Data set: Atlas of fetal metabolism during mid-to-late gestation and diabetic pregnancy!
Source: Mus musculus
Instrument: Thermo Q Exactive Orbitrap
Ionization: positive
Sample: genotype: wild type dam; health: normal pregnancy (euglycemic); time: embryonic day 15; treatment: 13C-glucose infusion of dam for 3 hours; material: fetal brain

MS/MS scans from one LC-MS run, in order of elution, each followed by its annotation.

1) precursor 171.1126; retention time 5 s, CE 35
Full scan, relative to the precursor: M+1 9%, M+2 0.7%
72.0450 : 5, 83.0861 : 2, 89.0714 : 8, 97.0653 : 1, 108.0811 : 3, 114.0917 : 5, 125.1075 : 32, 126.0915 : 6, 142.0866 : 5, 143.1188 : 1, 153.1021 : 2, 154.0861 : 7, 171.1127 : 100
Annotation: Composition C8H15N2O2+; not identified further. Estimated probability 0.99.
Candidates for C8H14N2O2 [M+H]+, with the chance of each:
  1,5-diazecane-2,6-dione, O=C1CCCCNC(=O)CCN1 10%
  not listed 90%
Peaks:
  171.1127 C8H15N2O2+ precursor
  154.0861 C8H12NO2+ (NH3 lost)
  153.1021 C8H13N2O+ (H2O lost)
  142.0866 C7H12NO2+ (CH3N lost)
  126.0915 C7H12NO+ (CH3NO lost)
  125.1075 C7H13N2+ (CH2O2 lost)
  114.0917 C6H12NO+ (C2H3NO lost)
  108.0811 C7H10N+ (CH5NO2 lost)
  89.0714 C3H9N2O+ (C5H6O lost)
  83.0861 C6H11+ (C2H4N2O2 lost)
  72.0450 C3H6NO+ (C5H9NO lost)

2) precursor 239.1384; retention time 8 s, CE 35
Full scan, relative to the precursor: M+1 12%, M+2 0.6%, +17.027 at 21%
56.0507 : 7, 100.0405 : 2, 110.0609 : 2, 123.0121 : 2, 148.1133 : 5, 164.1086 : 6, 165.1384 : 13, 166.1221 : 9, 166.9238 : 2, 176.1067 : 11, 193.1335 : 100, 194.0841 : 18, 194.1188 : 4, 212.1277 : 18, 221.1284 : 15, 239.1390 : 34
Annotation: Composition C12H19N2O3+; not identified further. Class: Carboxylic acids and derivatives. Estimated probability 0.98.
Peaks:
  239.1390 C12H19N2O3+ precursor
  221.1284 C12H17N2O2+ (H2O lost)
  212.1277 C11H18NO3+ (HCN lost)
  193.1335 C11H17N2O+ (CH2O2 lost)
  176.1067 C11H14NO+ (CH5NO2 lost)
  166.1221 C10H16NO+ (C2H3NO2 lost)
  165.1384 C10H17N2+ (C2H2O3 lost)

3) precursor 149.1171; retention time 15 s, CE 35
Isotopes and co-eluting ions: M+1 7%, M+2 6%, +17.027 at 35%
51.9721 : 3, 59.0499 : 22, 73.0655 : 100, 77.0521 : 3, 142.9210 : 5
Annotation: Composition C7H17O3+; not identified further. Class: Organooxygen compounds. Estimated probability 0.98.
Peaks:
  73.0655 C4H9O+ (C3H8O2 lost)
  59.0499 C3H7O+ (C4H10O2 lost)
